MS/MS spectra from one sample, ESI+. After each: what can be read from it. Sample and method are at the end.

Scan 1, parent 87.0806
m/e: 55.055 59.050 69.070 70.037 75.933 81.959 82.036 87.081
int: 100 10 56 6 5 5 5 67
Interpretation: C5H11O+; most likely C5H10O as [M+H]+. No structure assigned. Likely class: Organooxygen compounds. (p = 0.97). Eluted at 1109 s.
Chance of each structure for C5H10O [M+H]+: Pentanal, CCCCC=O 0.06 | 2-Pentanone, CCCC(C)=O 0.05 | Isovaleraldehyde, CC(C)CC=O 0.05 | none of these 0.84
Annotated peaks: 55.055 C4H7+ loss of CH4O | 59.050 C3H7O+ loss of C2H4 | 69.070 C5H9+ loss of H2O | 87.081 precursor

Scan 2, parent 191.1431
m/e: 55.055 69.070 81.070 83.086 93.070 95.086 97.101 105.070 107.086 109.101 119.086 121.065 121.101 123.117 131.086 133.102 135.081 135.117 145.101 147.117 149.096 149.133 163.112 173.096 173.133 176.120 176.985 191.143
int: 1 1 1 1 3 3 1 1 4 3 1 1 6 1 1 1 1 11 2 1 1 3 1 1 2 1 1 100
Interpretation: Ion formula C13H19O+; adduct and structure open. (p = 1.00). Eluted at 1125 s.
Annotated peaks: 55.055 C4H7+ | 69.070 C5H9+ | 81.070 C6H9+ | 83.086 C6H11+ | 93.070 C7H9+ loss of C6H10O | 95.086 C7H11+ loss of C6H8O | 97.101 C7H13+ loss of C6H6O | 105.070 C8H9+ loss of C5H10O | 107.086 C8H11+ loss of C5H8O | 109.101 C8H13+ loss of C5H6O | 119.086 C9H11+ loss of C4H8O | 121.065 C8H9O+ loss of C5H10 | 121.101 C9H13+ loss of C4H6O | 123.117 C9H15+ loss of C4H4O | 131.086 C10H11+ loss of C3H8O | 133.102 C10H13+ loss of C3H6O | 135.081 C9H11O+ loss of C4H8 | 135.117 C10H15+ loss of C3H4O | 145.101 C11H13+ loss of C2H6O | 147.117 C11H15+ loss of C2H4O | 149.096 C10H13O+ loss of C3H6 | 149.133 C11H17+ loss of C2H2O | 163.112 C11H15O+ loss of C2H4 | 173.133 C13H17+ loss of H2O | 191.143 precursor

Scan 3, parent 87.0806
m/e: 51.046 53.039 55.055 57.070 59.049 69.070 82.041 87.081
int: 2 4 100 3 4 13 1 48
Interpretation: C5H11O+; most likely C5H10O as [M+H]+. No structure assigned. (p = 1.00). Eluted at 1197 s.
Chance of each structure for C5H10O [M+H]+: Pentanal, CCCCC=O 0.06 | 2-Pentanone, CCCC(C)=O 0.05 | Isovaleraldehyde, CC(C)CC=O 0.05 | none of these 0.84
Annotated peaks: 55.055 C4H7+ loss of CH4O | 69.070 C5H9+ loss of H2O | 87.081 precursor

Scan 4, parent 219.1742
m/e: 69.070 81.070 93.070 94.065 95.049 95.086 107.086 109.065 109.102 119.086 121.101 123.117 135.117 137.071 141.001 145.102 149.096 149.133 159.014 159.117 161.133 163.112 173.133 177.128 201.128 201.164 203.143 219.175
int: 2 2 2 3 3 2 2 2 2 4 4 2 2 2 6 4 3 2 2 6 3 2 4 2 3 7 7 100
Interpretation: Ion formula C15H23O+; adduct and structure open. (p = 1.00). Eluted at 1142 s.
Annotated peaks: 69.070 C5H9+ | 81.070 C6H9+ | 93.070 C7H9+ | 95.049 C6H7O+ | 95.086 C7H11+ | 107.086 C8H11+ | 109.065 C7H9O+ | 109.102 C8H13+ | 119.086 C9H11+ | 121.101 C9H13+ loss of C6H10O | 123.117 C9H15+ loss of C6H8O | 135.117 C10H15+ loss of C5H8O | 145.102 C11H13+ loss of C4H10O | 149.096 C10H13O+ loss of C5H10 | 149.133 C11H17+ loss of C4H6O | 159.117 C12H15+ loss of C3H8O | 161.133 C12H17+ loss of C3H6O | 163.112 C11H15O+ loss of C4H8 | 173.133 C13H17+ loss of C2H6O | 177.128 C12H17O+ loss of C3H6 | 201.164 C15H21+ loss of H2O | 203.143 C14H19O+ loss of CH4 | 219.175 precursor

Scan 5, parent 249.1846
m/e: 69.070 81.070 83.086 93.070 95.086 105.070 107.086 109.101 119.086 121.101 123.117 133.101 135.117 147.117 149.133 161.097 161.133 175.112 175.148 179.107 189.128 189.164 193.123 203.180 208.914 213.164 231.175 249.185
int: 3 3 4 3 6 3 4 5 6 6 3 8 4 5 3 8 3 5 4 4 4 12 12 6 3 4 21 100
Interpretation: Ion formula C16H25O2+; adduct and structure open. (p = 1.00). Eluted at 1134 s.
Annotated peaks: 69.070 C5H9+ | 81.070 C6H9+ | 83.086 C6H11+ | 93.070 C7H9+ | 95.086 C7H11+ | 105.070 C8H9+ | 107.086 C8H11+ | 109.101 C8H13+ | 119.086 C9H11+ | 121.101 C9H13+ | 123.117 C9H15+ | 133.101 C10H13+ | 135.117 C10H15+ | 147.117 C11H15+ | 149.133 C11H17+ | 161.097 C11H13O+ loss of C5H12O | 161.133 C12H17+ loss of C4H8O2 | 175.112 C12H15O+ loss of C4H10O | 175.148 C13H19+ loss of C3H6O2 | 179.107 C11H15O2+ loss of C5H10 | 189.128 C13H17O+ loss of C3H8O | 189.164 C14H21+ loss of C2H4O2 | 193.123 C12H17O2+ loss of C4H8 | 203.180 C15H23+ loss of CH2O2 | 213.164 C16H21+ loss of 2 H2O | 231.175 C16H23O+ loss of H2O | 249.185 precursor

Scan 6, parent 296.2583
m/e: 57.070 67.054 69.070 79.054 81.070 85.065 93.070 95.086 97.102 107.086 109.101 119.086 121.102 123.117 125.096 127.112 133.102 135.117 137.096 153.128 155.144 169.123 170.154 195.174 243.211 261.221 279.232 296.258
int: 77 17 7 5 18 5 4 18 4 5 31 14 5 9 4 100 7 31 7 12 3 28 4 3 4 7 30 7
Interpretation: Ion formula C18H34NO2+; adduct and structure open. (p = 0.99). Eluted at 1156 s.
Annotated peaks: 57.070 C4H9+ | 67.054 C5H7+ | 69.070 C5H9+ | 79.054 C6H7+ | 81.070 C6H9+ | 85.065 C5H9O+ | 93.070 C7H9+ | 95.086 C7H11+ | 107.086 C8H11+ | 109.101 C8H13+ | 119.086 C9H11+ | 121.102 C9H13+ | 123.117 C9H15+ | 127.112 C8H15O+ | 133.102 C10H13+ | 135.117 C10H15+ | 137.096 C9H13O+ | 153.128 C10H17O+ | 169.123 C10H17O2+ | 170.154 C10H20NO+ | 261.221 C18H29O+ loss of H2O + NH3 | 279.232 C18H31O2+ loss of NH3 | 296.258 precursor

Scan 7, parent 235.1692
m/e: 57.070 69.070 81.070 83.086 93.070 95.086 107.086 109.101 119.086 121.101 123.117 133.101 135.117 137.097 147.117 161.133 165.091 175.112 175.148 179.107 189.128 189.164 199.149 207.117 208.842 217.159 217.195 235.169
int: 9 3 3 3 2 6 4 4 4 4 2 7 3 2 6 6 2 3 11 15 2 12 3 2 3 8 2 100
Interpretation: Ion formula C15H23O2+; adduct and structure open. (p = 1.00). Eluted at 1134 s.
Annotated peaks: 57.070 C4H9+ | 69.070 C5H9+ | 81.070 C6H9+ | 83.086 C6H11+ | 93.070 C7H9+ | 95.086 C7H11+ | 107.086 C8H11+ | 109.101 C8H13+ | 119.086 C9H11+ | 121.101 C9H13+ | 123.117 C9H15+ | 133.101 C10H13+ | 135.117 C10H15+ | 137.097 C9H13O+ loss of C6H10O | 147.117 C11H15+ loss of C4H8O2 | 161.133 C12H17+ loss of C3H6O2 | 165.091 C10H13O2+ loss of C5H10 | 175.112 C12H15O+ loss of C3H8O | 175.148 C13H19+ loss of C2H4O2 | 179.107 C11H15O2+ loss of C4H8 | 189.128 C13H17O+ loss of C2H6O | 189.164 C14H21+ loss of CH2O2 | 199.149 C15H19+ loss of 2 H2O | 217.159 C15H21O+ loss of H2O | 235.169 precursor

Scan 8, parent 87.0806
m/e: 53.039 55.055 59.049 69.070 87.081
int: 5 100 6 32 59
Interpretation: C5H11O+; most likely C5H10O as [M+H]+. No structure assigned. (p = 1.00). Eluted at 1142 s.
Chance of each structure for C5H10O [M+H]+: Pentanal, CCCCC=O 0.06 | 2-Pentanone, CCCC(C)=O 0.05 | Isovaleraldehyde, CC(C)CC=O 0.05 | none of these 0.84
Annotated peaks: 53.039 C4H5+ loss of CH6O | 55.055 C4H7+ loss of CH4O | 59.049 C3H7O+ loss of C2H4 | 69.070 C5H9+ loss of H2O | 87.081 precursor

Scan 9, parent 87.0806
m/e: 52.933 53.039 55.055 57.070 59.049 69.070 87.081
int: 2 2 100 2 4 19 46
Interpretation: C5H11O+; most likely C5H10O as [M+H]+. No structure assigned. (p = 1.00). Eluted at 1174 s.
Chance of each structure for C5H10O [M+H]+: Pentanal, CCCCC=O 0.06 | 2-Pentanone, CCCC(C)=O 0.05 | Isovaleraldehyde, CC(C)CC=O 0.05 | none of these 0.84
Annotated peaks: 55.055 C4H7+ loss of CH4O | 59.049 C3H7O+ loss of C2H4 | 69.070 C5H9+ loss of H2O | 87.081 precursor

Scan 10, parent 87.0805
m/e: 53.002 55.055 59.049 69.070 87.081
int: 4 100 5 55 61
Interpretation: C5H11O+; most likely C5H10O as [M+H]+. No structure assigned. (p = 0.99). Eluted at 1120 s.
Chance of each structure for C5H10O [M+H]+: Pentanal, CCCCC=O 0.06 | 2-Pentanone, CCCC(C)=O 0.05 | Isovaleraldehyde, CC(C)CC=O 0.05 | none of these 0.84
Annotated peaks: 55.055 C4H7+ loss of CH4O | 59.049 C3H7O+ loss of C2H4 | 69.070 C5H9+ loss of H2O | 87.081 precursor

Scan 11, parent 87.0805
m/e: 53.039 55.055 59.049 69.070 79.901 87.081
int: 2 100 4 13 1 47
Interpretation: C5H11O+; most likely C5H10O as [M+H]+. No structure assigned. (p = 1.00). Eluted at 1208 s.
Chance of each structure for C5H10O [M+H]+: Pentanal, CCCCC=O 0.06 | 2-Pentanone, CCCC(C)=O 0.05 | Isovaleraldehyde, CC(C)CC=O 0.05 | none of these 0.84
Annotated peaks: 55.055 C4H7+ loss of CH4O | 59.049 C3H7O+ loss of C2H4 | 69.070 C5H9+ loss of H2O | 87.081 precursor

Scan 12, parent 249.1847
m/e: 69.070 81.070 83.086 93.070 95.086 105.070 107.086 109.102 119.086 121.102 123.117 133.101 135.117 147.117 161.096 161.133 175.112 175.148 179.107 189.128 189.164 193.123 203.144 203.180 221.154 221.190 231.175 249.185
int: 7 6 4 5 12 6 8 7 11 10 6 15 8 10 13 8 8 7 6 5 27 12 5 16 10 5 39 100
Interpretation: Ion formula C16H25O2+; adduct and structure open. (p = 1.00). Eluted at 1123 s.
Annotated peaks: 69.070 C5H9+ | 81.070 C6H9+ | 83.086 C6H11+ | 93.070 C7H9+ | 95.086 C7H11+ | 105.070 C8H9+ | 107.086 C8H11+ | 109.102 C8H13+ | 119.086 C9H11+ | 121.102 C9H13+ | 123.117 C9H15+ | 133.101 C10H13+ | 135.117 C10H15+ | 147.117 C11H15+ | 161.096 C11H13O+ loss of C5H12O | 161.133 C12H17+ loss of C4H8O2 | 175.112 C12H15O+ loss of C4H10O | 175.148 C13H19+ loss of C3H6O2 | 179.107 C11H15O2+ loss of C5H10 | 189.128 C13H17O+ loss of C3H8O | 189.164 C14H21+ loss of C2H4O2 | 193.123 C12H17O2+ loss of C4H8 | 203.144 C14H19O+ loss of C2H6O | 203.180 C15H23+ loss of CH2O2 | 221.154 C14H21O2+ loss of C2H4 | 221.190 C15H25O+ loss of CO | 231.175 C16H23O+ loss of H2O | 249.185 precursor

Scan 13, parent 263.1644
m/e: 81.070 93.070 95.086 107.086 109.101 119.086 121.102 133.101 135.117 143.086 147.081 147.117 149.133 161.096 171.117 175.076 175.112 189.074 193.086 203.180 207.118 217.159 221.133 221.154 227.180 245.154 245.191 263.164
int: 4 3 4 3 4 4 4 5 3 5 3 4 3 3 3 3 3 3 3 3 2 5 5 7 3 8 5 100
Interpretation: Ion formula C16H23O3+; adduct and structure open. (p = 0.99). Eluted at 1128 s.
Annotated peaks: 81.070 C6H9+ | 93.070 C7H9+ | 95.086 C7H11+ | 107.086 C8H11+ | 109.101 C8H13+ | 119.086 C9H11+ | 121.102 C9H13+ | 133.101 C10H13+ | 135.117 C10H15+ | 143.086 C11H11+ | 147.081 C10H11O+ | 147.117 C11H15+ | 149.133 C11H17+ | 161.096 C11H13O+ | 171.117 C13H15+ loss of C3H8O3 | 175.076 C11H11O2+ loss of C5H12O | 175.112 C12H15O+ loss of C4H8O2 | 193.086 C11H13O3+ loss of C5H10 | 217.159 C15H21O+ loss of CH2O2 | 221.154 C14H21O2+ loss of C2H2O | 245.154 C16H21O2+ loss of H2O | 263.164 precursor

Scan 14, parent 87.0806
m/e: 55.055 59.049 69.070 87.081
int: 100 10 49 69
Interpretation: C5H11O+; most likely C5H10O as [M+H]+. No structure assigned. (p = 0.99). Eluted at 1131 s.
Chance of each structure for C5H10O [M+H]+: Pentanal, CCCCC=O 0.06 | 2-Pentanone, CCCC(C)=O 0.05 | Isovaleraldehyde, CC(C)CC=O 0.05 | none of these 0.84
Annotated peaks: 55.055 C4H7+ loss of CH4O | 59.049 C3H7O+ loss of C2H4 | 69.070 C5H9+ loss of H2O | 87.081 precursor

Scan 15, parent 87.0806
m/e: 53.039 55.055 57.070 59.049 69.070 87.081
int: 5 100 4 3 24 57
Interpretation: C5H11O+; most likely C5H10O as [M+H]+. No structure assigned. Likely class: Organooxygen compounds. (p = 1.00). Eluted at 1153 s.
Chance of each structure for C5H10O [M+H]+: Pentanal, CCCCC=O 0.06 | 2-Pentanone, CCCC(C)=O 0.05 | Isovaleraldehyde, CC(C)CC=O 0.05 | none of these 0.84
Annotated peaks: 53.039 C4H5+ loss of CH6O | 55.055 C4H7+ loss of CH4O | 69.070 C5H9+ loss of H2O | 87.081 precursor

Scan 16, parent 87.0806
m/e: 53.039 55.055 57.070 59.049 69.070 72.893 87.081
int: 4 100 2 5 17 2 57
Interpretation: C5H11O+; most likely C5H10O as [M+H]+. No structure assigned. (p = 1.00). Eluted at 1187 s.
Chance of each structure for C5H10O [M+H]+: Pentanal, CCCCC=O 0.06 | 2-Pentanone, CCCC(C)=O 0.05 | Isovaleraldehyde, CC(C)CC=O 0.05 | none of these 0.84
Annotated peaks: 53.039 C4H5+ loss of CH6O | 55.055 C4H7+ loss of CH4O | 59.049 C3H7O+ loss of C2H4 | 69.070 C5H9+ loss of H2O | 87.081 precursor

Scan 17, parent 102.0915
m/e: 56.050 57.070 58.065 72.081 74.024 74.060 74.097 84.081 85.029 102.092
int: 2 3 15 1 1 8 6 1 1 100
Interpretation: Ion formula C5H12NO+; adduct and structure open. (p = 1.00). Eluted at 1120 s.
Annotated peaks: 56.050 C3H6N+ loss of C2H6O | 57.070 C4H9+ loss of CH3NO | 58.065 C3H8N+ loss of C2H4O | 72.081 C4H10N+ loss of CH2O | 74.060 C3H8NO+ loss of C2H4 | 74.097 C4H12N+ loss of CO | 84.081 C5H10N+ loss of H2O | 102.092 precursor

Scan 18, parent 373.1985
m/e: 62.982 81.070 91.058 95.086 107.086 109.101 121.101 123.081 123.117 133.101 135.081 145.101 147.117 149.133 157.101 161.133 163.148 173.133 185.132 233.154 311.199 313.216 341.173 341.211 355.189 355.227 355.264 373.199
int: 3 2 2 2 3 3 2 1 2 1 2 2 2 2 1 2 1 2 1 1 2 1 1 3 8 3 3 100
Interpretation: C20H30NaO5+; most likely C20H30O5 as [M+Na]+. No structure assigned. (p = 0.98). Eluted at 1129 s.
Annotated peaks: 81.070 C6H9+ | 95.086 C7H11+ | 107.086 C8H11+ | 109.101 C8H13+ | 121.101 C9H13+ | 123.081 C8H11O+ | 123.117 C9H15+ | 133.101 C10H13+ | 135.081 C9H11O+ | 145.101 C11H13+ | 147.117 C11H15+ | 149.133 C11H17+ | 157.101 C12H13+ | 161.133 C12H17+ | 163.148 C12H19+ | 173.133 C13H17+ | 185.132 C14H17+ | 233.154 C15H21O2+ | 311.199 C19H28NaO2+ loss of CH2O3 | 341.173 C19H26NaO4+ loss of CH4O | 355.189 C20H28NaO4+ loss of H2O | 373.199 precursor

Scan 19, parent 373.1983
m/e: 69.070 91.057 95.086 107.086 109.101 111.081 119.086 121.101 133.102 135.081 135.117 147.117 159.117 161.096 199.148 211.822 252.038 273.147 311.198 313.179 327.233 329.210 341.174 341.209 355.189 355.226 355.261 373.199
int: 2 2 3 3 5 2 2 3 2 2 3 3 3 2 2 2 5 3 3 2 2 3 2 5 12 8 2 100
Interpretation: C20H30NaO5+; most likely C20H30O5 as [M+Na]+. No structure assigned. (p = 1.00). Eluted at 1108 s.
Chance of each structure for C20H30O5 [M+Na]+: Andrographolide, C=C1CCC2C(C)(CO)C(O)CCC2(C)C1CC=C1C(=O)OCC1O 0.14 | CC1(C)CCCC23C(O)OC(C)(CCC12)C3CCC1=CC(O)OC1=O 0.04 | CC1C(=O)C23CCC4C(C)(C(=O)O)CCCC4(C)C2(O)CC(O)C1C3 0.04 | none of these 0.78
Annotated peaks: 69.070 C5H9+ | 95.086 C7H11+ | 107.086 C8H11+ | 109.101 C8H13+ | 111.081 C7H11O+ | 119.086 C9H11+ | 121.101 C9H13+ | 133.102 C10H13+ | 135.081 C9H11O+ | 135.117 C10H15+ | 147.117 C11H15+ | 159.117 C12H15+ | 161.096 C11H13O+ | 199.148 C15H19+ | 273.147 C15H22NaO3+ | 311.198 C19H28NaO2+ loss of CH2O3 | 313.179 C18H26NaO3+ loss of C2H4O2 | 329.210 C19H30NaO3+ loss of CO2 | 341.174 C19H26NaO4+ loss of CH4O | 355.189 C20H28NaO4+ loss of H2O | 373.199 precursor

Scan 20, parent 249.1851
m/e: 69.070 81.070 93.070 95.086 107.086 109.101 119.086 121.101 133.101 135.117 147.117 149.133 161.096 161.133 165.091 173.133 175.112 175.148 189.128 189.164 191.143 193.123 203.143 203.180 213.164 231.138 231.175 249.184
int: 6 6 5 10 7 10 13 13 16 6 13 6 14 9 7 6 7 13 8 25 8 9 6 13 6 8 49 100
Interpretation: Ion formula C16H25O2+; adduct and structure open. (p = 1.00). Eluted at 1112 s.
Annotated peaks: 69.070 C5H9+ | 81.070 C6H9+ | 93.070 C7H9+ | 95.086 C7H11+ | 107.086 C8H11+ | 109.101 C8H13+ | 119.086 C9H11+ | 121.101 C9H13+ | 133.101 C10H13+ | 135.117 C10H15+ | 147.117 C11H15+ | 149.133 C11H17+ | 161.096 C11H13O+ loss of C5H12O | 161.133 C12H17+ loss of C4H8O2 | 165.091 C10H13O2+ loss of C6H12 | 173.133 C13H17+ loss of C3H8O2 | 175.112 C12H15O+ loss of C4H10O | 175.148 C13H19+ loss of C3H6O2 | 189.128 C13H17O+ loss of C3H8O | 189.164 C14H21+ loss of C2H4O2 | 191.143 C13H19O+ loss of C3H6O | 193.123 C12H17O2+ loss of C4H8 | 203.143 C14H19O+ loss of C2H6O | 203.180 C15H23+ loss of CH2O2 | 213.164 C16H21+ loss of 2 H2O | 231.175 C16H23O+ loss of H2O | 249.184 precursor

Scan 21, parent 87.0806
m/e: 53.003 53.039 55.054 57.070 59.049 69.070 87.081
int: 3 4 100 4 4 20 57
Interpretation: C5H11O+; most likely C5H10O as [M+H]+. No structure assigned. (p = 1.00). Eluted at 1163 s.
Chance of each structure for C5H10O [M+H]+: Pentanal, CCCCC=O 0.06 | 2-Pentanone, CCCC(C)=O 0.05 | Isovaleraldehyde, CC(C)CC=O 0.05 | none of these 0.84
Annotated peaks: 53.039 C4H5+ loss of CH6O | 55.054 C4H7+ loss of CH4O | 59.049 C3H7O+ loss of C2H4 | 69.070 C5H9+ loss of H2O | 87.081 precursor

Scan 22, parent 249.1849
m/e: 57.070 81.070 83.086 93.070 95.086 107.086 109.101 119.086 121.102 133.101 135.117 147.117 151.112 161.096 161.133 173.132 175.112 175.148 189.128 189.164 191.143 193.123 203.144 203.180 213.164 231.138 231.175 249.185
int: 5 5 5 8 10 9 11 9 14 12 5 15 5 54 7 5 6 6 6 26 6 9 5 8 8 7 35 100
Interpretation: Ion formula C16H25O2+; adduct and structure open. (p = 1.00). Eluted at 1145 s.
Annotated peaks: 57.070 C4H9+ | 81.070 C6H9+ | 83.086 C6H11+ | 93.070 C7H9+ | 95.086 C7H11+ | 107.086 C8H11+ | 109.101 C8H13+ | 119.086 C9H11+ | 121.102 C9H13+ | 133.101 C10H13+ | 135.117 C10H15+ | 147.117 C11H15+ | 151.112 C10H15O+ loss of C6H10O | 161.096 C11H13O+ loss of C5H12O | 161.133 C12H17+ loss of C4H8O2 | 173.132 C13H17+ loss of C3H8O2 | 175.112 C12H15O+ loss of C4H10O | 175.148 C13H19+ loss of C3H6O2 | 189.128 C13H17O+ loss of C3H8O | 189.164 C14H21+ loss of C2H4O2 | 191.143 C13H19O+ loss of C3H6O | 193.123 C12H17O2+ loss of C4H8 | 203.144 C14H19O+ loss of C2H6O | 203.180 C15H23+ loss of CH2O2 | 213.164 C16H21+ loss of 2 H2O | 231.175 C16H23O+ loss of H2O | 249.185 precursor

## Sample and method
Acquired on: Q Exactive HF
This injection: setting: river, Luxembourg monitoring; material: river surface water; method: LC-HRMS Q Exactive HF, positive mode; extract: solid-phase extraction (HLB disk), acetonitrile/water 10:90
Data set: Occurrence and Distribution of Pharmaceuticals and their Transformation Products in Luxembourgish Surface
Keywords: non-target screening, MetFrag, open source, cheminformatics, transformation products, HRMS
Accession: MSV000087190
